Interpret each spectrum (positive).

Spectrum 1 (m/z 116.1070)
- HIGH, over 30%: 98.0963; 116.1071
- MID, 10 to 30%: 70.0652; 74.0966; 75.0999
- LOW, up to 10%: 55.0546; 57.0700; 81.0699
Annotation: The ion is C6H14NO+. Estimated probability 1.00. Observed at 567 s.
Peak assignments: m/z 116.1071 precursor | m/z 98.0963 C6H12N+ (loss of H2O) | m/z 81.0699 C6H9+ (loss of H2O + NH3) | m/z 74.0966 C4H12N+ (loss of C2H2O) | m/z 70.0652 C4H8N+ (loss of C2H6O) | m/z 57.0700 C4H9+ (loss of C2H5NO) | m/z 55.0546 C4H7+ (loss of C2H7NO)

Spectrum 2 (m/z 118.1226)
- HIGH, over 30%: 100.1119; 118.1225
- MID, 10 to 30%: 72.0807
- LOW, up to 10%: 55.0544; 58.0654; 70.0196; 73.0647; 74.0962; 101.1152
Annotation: Ion C6H16NO+, likely [M+H]+ of C6H15NO; structure open. Estimated probability 0.98. Observed at 570 s.
Chance of each structure for C6H15NO [M+H]+: N,N-Diethylethanolamine, CCN(CC)CCO, p=38% | 3-(ethylamino)butan-2-ol, CCNC(C)C(C)O, p=7% | none of these, p=55%
Peak assignments: m/z 118.1225 precursor | m/z 100.1119 C6H14N+ (loss of H2O) | m/z 74.0962 C4H12N+ (loss of C2H4O) | m/z 73.0647 C4H9O+ (loss of C2H7N) | m/z 72.0807 C4H10N+ (loss of C2H6O) | m/z 58.0654 C3H8N+ (loss of C3H8O) | m/z 55.0544 C4H7+ (loss of C2H9NO)

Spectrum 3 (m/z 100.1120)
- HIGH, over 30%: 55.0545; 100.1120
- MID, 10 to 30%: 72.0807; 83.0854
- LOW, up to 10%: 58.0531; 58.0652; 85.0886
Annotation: The ion is C6H14N+. Likely class: Organonitrogen compounds. Estimated probability 1.00. Observed at 571 s.
Peak assignments: m/z 100.1120 precursor | m/z 83.0854 C6H11+ (loss of NH3) | m/z 72.0807 C4H10N+ (loss of C2H4) | m/z 55.0545 C4H7+ (loss of C2H7N)

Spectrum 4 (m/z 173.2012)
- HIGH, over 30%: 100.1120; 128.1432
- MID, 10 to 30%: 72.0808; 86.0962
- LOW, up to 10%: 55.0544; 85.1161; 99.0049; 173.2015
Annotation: Ion C10H25N2+, likely [M+H]+ of C10H24N2; structure open. Likely class: Organonitrogen compounds. Estimated probability 0.97. Observed at 571 s.
Chance of each structure for C10H24N2 [M+H]+: 1-N,1-N,3-N-triethylbutane-1,3-diamine, CCNC(C)CCN(CC)CC, p=13% | none of these, p=87%
Peak assignments: m/z 173.2015 precursor | m/z 128.1432 C8H18N+ (loss of C2H7N) | m/z 100.1120 C6H14N+ (loss of C4H11N) | m/z 86.0962 C5H12N+ (loss of C5H13N) | m/z 72.0808 C4H10N+ (loss of C6H15N)

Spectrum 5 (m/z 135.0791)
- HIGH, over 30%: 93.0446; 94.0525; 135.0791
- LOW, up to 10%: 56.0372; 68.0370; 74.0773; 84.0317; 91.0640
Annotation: No annotation. Observed at 572 s.

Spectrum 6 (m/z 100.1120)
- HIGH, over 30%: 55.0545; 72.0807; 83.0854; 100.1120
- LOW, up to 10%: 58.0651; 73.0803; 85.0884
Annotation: The ion is C6H14N+. Likely class: Organonitrogen compounds. Estimated probability 1.00. Observed at 574 s.
Peak assignments: m/z 100.1120 precursor | m/z 83.0854 C6H11+ (loss of NH3) | m/z 72.0807 C4H10N+ (loss of C2H4) | m/z 55.0545 C4H7+ (loss of C2H7N)

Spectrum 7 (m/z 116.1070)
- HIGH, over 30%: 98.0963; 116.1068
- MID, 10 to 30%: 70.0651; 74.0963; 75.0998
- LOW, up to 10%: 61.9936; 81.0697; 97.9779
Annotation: The ion is C6H14NO+. Estimated probability 1.00. Observed at 574 s.
Peak assignments: m/z 116.1068 precursor | m/z 98.0963 C6H12N+ (loss of H2O) | m/z 81.0697 C6H9+ (loss of H2O + NH3) | m/z 74.0963 C4H12N+ (loss of C2H2O) | m/z 70.0651 C4H8N+ (loss of C2H6O)

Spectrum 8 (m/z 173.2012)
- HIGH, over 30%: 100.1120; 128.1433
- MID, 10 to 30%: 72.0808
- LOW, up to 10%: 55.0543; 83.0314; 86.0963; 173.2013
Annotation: Ion C10H25N2+, likely [M+H]+ of C10H24N2; structure open. Likely class: Organonitrogen compounds. Estimated probability 0.97. Observed at 574 s.
Chance of each structure for C10H24N2 [M+H]+: 1-N,1-N,3-N-triethylbutane-1,3-diamine, CCNC(C)CCN(CC)CC, p=13% | none of these, p=87%
Peak assignments: m/z 173.2013 precursor | m/z 128.1433 C8H18N+ (loss of C2H7N) | m/z 100.1120 C6H14N+ (loss of C4H11N) | m/z 86.0963 C5H12N+ (loss of C5H13N) | m/z 72.0808 C4H10N+ (loss of C6H15N) | m/z 55.0543 C4H7+ (loss of C6H18N2)

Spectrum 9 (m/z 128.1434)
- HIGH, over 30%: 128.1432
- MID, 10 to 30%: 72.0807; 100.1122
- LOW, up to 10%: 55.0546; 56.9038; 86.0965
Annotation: Ion C8H18N+, likely [M+H]+ of C8H17N; structure open. Likely class: Organonitrogen compounds. Estimated probability 0.91. Observed at 576 s.
Peak assignments: m/z 128.1432 precursor | m/z 100.1122 C6H14N+ (loss of C2H4) | m/z 86.0965 C5H12N+ (loss of C3H6) | m/z 72.0807 C4H10N+ (loss of C4H8) | m/z 55.0546 C4H7+ (loss of C4H11N)

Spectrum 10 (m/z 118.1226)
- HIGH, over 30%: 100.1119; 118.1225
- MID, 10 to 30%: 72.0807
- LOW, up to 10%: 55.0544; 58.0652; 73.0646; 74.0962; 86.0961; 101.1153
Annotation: Ion C6H16NO+, likely [M+H]+ of C6H15NO; structure open. Estimated probability 0.98. Observed at 577 s.
Chance of each structure for C6H15NO [M+H]+: N,N-Diethylethanolamine, CCN(CC)CCO, p=38% | 3-(ethylamino)butan-2-ol, CCNC(C)C(C)O, p=7% | none of these, p=55%
Peak assignments: m/z 118.1225 precursor | m/z 100.1119 C6H14N+ (loss of H2O) | m/z 74.0962 C4H12N+ (loss of C2H4O) | m/z 73.0646 C4H9O+ (loss of C2H7N) | m/z 72.0807 C4H10N+ (loss of C2H6O) | m/z 58.0652 C3H8N+ (loss of C3H8O) | m/z 55.0544 C4H7+ (loss of C2H9NO)

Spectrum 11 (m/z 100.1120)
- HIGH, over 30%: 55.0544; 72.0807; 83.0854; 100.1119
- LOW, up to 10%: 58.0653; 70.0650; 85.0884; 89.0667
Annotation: The ion is C6H14N+. Likely class: Organonitrogen compounds. Estimated probability 1.00. Observed at 578 s.
Peak assignments: m/z 100.1119 precursor | m/z 83.0854 C6H11+ (loss of NH3) | m/z 72.0807 C4H10N+ (loss of C2H4) | m/z 58.0653 C3H8N+ (loss of C3H6) | m/z 55.0544 C4H7+ (loss of C2H7N)

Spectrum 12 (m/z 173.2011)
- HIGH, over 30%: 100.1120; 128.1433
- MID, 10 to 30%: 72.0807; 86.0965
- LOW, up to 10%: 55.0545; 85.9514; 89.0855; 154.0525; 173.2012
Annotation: Ion C10H25N2+, likely [M+H]+ of C10H24N2; structure open. Likely class: Organonitrogen compounds. Estimated probability 0.96. Observed at 578 s.
Chance of each structure for C10H24N2 [M+H]+: 1-N,1-N,3-N-triethylbutane-1,3-diamine, CCNC(C)CCN(CC)CC, p=13% | none of these, p=87%
Peak assignments: m/z 173.2012 precursor | m/z 128.1433 C8H18N+ (loss of C2H7N) | m/z 100.1120 C6H14N+ (loss of C4H11N) | m/z 86.0965 C5H12N+ (loss of C5H13N) | m/z 72.0807 C4H10N+ (loss of C6H15N)

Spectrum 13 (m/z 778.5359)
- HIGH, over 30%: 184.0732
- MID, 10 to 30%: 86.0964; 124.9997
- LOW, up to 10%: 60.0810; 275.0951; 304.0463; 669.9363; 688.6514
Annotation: [M+H]+ of PC 36:6, C44H76NO8P (rule-based lipid annotation). Observed at 581 s.
Peak assignments: m/z 184.0732 C5H15NO4P+ | m/z 124.9997 C2H6O4P+ | m/z 86.0964 C5H12N+ | m/z 60.0810 C3H10N+

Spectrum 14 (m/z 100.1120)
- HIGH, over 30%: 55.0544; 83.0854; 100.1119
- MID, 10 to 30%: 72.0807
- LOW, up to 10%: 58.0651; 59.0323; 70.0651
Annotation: The ion is C6H14N+. Likely class: Organonitrogen compounds. Estimated probability 1.00. Observed at 581 s.
Peak assignments: m/z 100.1119 precursor | m/z 83.0854 C6H11+ (loss of NH3) | m/z 72.0807 C4H10N+ (loss of C2H4) | m/z 58.0651 C3H8N+ (loss of C3H6) | m/z 55.0544 C4H7+ (loss of C2H7N)

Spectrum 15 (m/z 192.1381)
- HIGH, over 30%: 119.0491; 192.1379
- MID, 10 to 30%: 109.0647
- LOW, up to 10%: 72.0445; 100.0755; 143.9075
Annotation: The ion is C12H18NO+. Estimated probability 1.00. Observed at 582 s.
Peak assignments: m/z 192.1379 precursor | m/z 119.0491 C8H7O+ (loss of C4H11N) | m/z 109.0647 C7H9O+ (loss of C5H9N) | m/z 100.0755 C5H10NO+ (loss of C7H8) | m/z 72.0445 C3H6NO+ (loss of C9H12)

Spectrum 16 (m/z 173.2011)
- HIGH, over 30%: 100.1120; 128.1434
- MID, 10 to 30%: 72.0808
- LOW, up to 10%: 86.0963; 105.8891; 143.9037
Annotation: Ion C10H25N2+, likely [M+H]+ of C10H24N2; structure open. Likely class: Organonitrogen compounds. Estimated probability 0.96. Observed at 582 s.
Chance of each structure for C10H24N2 [M+H]+: 1-N,1-N,3-N-triethylbutane-1,3-diamine, CCNC(C)CCN(CC)CC, p=13% | none of these, p=87%
Peak assignments: m/z 128.1434 C8H18N+ (loss of C2H7N) | m/z 100.1120 C6H14N+ (loss of C4H11N) | m/z 86.0963 C5H12N+ (loss of C5H13N) | m/z 72.0808 C4H10N+ (loss of C6H15N)

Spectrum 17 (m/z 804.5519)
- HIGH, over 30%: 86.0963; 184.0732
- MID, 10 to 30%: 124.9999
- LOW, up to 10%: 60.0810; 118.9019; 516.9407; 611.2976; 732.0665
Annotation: Lipid: PC 38:7 (C46H78NO8P, [M+H]+). Observed at 583 s.
Peak assignments: m/z 184.0732 C5H15NO4P+ | m/z 124.9999 C2H6O4P+ | m/z 86.0963 C5H12N+

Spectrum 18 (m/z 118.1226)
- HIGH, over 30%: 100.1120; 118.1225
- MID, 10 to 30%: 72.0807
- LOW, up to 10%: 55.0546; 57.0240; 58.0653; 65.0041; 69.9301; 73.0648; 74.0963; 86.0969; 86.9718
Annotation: N,N-Diethylethanolamine, CCN(CC)CCO; C6H15NO, [M+H]+. No standard was run. Estimated probability 0.95. Observed at 584 s.
Chance of each structure for C6H15NO [M+H]+: N,N-Diethylethanolamine, CCN(CC)CCO, p=95% | none of these, p=5%
Peak assignments: m/z 118.1225 precursor | m/z 100.1120 C6H14N+ (loss of H2O) | m/z 86.0969 C5H12N+ (loss of CH4O) | m/z 74.0963 C4H12N+ (loss of C2H4O) | m/z 73.0648 C4H9O+ (loss of C2H7N) | m/z 72.0807 C4H10N+ (loss of C2H6O) | m/z 55.0546 C4H7+ (loss of C2H9NO)

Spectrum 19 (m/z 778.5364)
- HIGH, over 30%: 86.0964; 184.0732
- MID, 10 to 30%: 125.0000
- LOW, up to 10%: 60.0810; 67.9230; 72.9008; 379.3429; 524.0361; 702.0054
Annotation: phosphatidylcholine; PC 36:6; C44H76NO8P; [M+H]+. Observed at 584 s.
Peak assignments: m/z 184.0732 C5H15NO4P+ | m/z 125.0000 C2H6O4P+ | m/z 86.0964 C5H12N+ | m/z 60.0810 C3H10N+

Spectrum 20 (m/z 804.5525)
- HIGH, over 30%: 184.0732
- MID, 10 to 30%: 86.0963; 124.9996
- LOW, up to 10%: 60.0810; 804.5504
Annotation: Lipid: PC 38:7 (C46H78NO8P, [M+H]+). Observed at 587 s.
Peak assignments: m/z 804.5504 precursor | m/z 184.0732 C5H15NO4P+ | m/z 124.9996 C2H6O4P+ | m/z 86.0963 C5H12N+ | m/z 60.0810 C3H10N+

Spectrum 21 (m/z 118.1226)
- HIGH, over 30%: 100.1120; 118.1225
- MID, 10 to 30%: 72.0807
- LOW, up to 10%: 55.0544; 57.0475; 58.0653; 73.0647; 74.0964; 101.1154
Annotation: Ion C6H16NO+, likely [M+H]+ of C6H15NO; structure open. Estimated probability 0.98. Observed at 587 s.
Chance of each structure for C6H15NO [M+H]+: N,N-Diethylethanolamine, CCN(CC)CCO, p=38% | 3-(ethylamino)butan-2-ol, CCNC(C)C(C)O, p=7% | none of these, p=55%
Peak assignments: m/z 118.1225 precursor | m/z 100.1120 C6H14N+ (loss of H2O) | m/z 74.0964 C4H12N+ (loss of C2H4O) | m/z 73.0647 C4H9O+ (loss of C2H7N) | m/z 72.0807 C4H10N+ (loss of C2H6O) | m/z 58.0653 C3H8N+ (loss of C3H8O) | m/z 55.0544 C4H7+ (loss of C2H9NO)

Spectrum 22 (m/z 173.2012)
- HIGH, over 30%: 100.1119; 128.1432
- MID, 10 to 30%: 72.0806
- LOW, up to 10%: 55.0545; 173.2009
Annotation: Ion C10H25N2+, likely [M+H]+ of C10H24N2; structure open. Likely class: Organonitrogen compounds. Estimated probability 0.98. Observed at 589 s.
Peak assignments: m/z 173.2009 precursor | m/z 128.1432 C8H18N+ (loss of C2H7N) | m/z 100.1119 C6H14N+ (loss of C4H11N) | m/z 72.0806 C4H10N+ (loss of C6H15N) | m/z 55.0545 C4H7+ (loss of C6H18N2)

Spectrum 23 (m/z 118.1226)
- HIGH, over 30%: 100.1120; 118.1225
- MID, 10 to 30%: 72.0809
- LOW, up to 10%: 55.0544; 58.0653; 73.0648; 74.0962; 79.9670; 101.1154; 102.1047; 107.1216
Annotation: Ion C6H16NO+, likely [M+H]+ of C6H15NO; structure open. Estimated probability 0.97. Observed at 591 s.
Chance of each structure for C6H15NO [M+H]+: N,N-Diethylethanolamine, CCN(CC)CCO, p=37% | 3-(ethylamino)butan-2-ol, CCNC(C)C(C)O, p=7% | none of these, p=56%
Peak assignments: m/z 118.1225 precursor | m/z 100.1120 C6H14N+ (loss of H2O) | m/z 74.0962 C4H12N+ (loss of C2H4O) | m/z 73.0648 C4H9O+ (loss of C2H7N) | m/z 72.0809 C4H10N+ (loss of C2H6O) | m/z 58.0653 C3H8N+ (loss of C3H8O) | m/z 55.0544 C4H7+ (loss of C2H9NO)

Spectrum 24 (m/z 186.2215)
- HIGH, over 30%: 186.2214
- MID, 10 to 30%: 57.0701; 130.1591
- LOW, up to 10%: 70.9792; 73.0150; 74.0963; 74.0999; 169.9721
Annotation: The ion is C12H28N+. Likely class: Organonitrogen compounds. Estimated probability 1.00. Observed at 592 s.
Peak assignments: m/z 186.2214 precursor | m/z 130.1591 C8H20N+ (loss of C4H8) | m/z 74.0963 C4H12N+ (loss of C8H16) | m/z 57.0701 C4H9+ (loss of C8H19N)

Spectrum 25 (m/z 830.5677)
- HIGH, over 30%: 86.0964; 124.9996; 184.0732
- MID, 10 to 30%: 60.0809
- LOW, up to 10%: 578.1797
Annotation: PC 40:8, C48H80NO8P, [M+H]+; phosphatidylcholine by its class-specific fragments. Observed at 592 s.
Peak assignments: m/z 184.0732 C5H15NO4P+ | m/z 124.9996 C2H6O4P+ | m/z 86.0964 C5H12N+ | m/z 60.0809 C3H10N+

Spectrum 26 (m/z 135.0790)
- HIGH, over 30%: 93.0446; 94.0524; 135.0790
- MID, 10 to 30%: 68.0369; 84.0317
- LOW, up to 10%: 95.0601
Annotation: No annotation. Observed at 593 s.

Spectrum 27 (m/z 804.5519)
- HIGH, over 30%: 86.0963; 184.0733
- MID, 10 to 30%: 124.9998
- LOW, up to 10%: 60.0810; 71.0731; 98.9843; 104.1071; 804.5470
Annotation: PC 38:7, C46H78NO8P, [M+H]+; phosphatidylcholine by its class-specific fragments. Observed at 593 s.
Peak assignments: m/z 804.5470 precursor | m/z 184.0733 C5H15NO4P+ | m/z 124.9998 C2H6O4P+ | m/z 86.0963 C5H12N+ | m/z 60.0810 C3H10N+

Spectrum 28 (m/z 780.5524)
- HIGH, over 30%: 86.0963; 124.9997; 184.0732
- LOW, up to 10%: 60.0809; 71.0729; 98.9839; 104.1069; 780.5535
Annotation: Fragments are those of a phosphatidylcholine. Mass fits PC 36:5, C44H78NO8P, as [M+H]+. Only the total of carbons and double bonds is known. Observed at 595 s.
Peak assignments: m/z 780.5535 precursor | m/z 184.0732 C5H15NO4P+ | m/z 124.9997 C2H6O4P+ | m/z 98.9839 H4O4P+ | m/z 86.0963 C5H12N+ | m/z 60.0809 C3H10N+

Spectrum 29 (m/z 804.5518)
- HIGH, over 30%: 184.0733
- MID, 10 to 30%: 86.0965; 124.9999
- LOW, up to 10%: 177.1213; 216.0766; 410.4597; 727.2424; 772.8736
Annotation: Lipid: PC 38:7 (C46H78NO8P, [M+H]+). Observed at 597 s.
Peak assignments: m/z 184.0733 C5H15NO4P+ | m/z 124.9999 C2H6O4P+ | m/z 86.0965 C5H12N+

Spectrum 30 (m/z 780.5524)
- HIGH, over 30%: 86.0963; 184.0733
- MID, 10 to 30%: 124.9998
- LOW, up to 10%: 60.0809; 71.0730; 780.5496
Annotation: [M+H]+ of PC 36:5, C44H78NO8P (rule-based lipid annotation). Observed at 598 s.
Peak assignments: m/z 780.5496 precursor | m/z 184.0733 C5H15NO4P+ | m/z 124.9998 C2H6O4P+ | m/z 86.0963 C5H12N+ | m/z 60.0809 C3H10N+

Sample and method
Organism or sample type: Mus musculus
Acquired on: Q Exactive
Material: gallbladder
Extract: 70% methanol
Dataset: BAAT knockout mouse metabolome
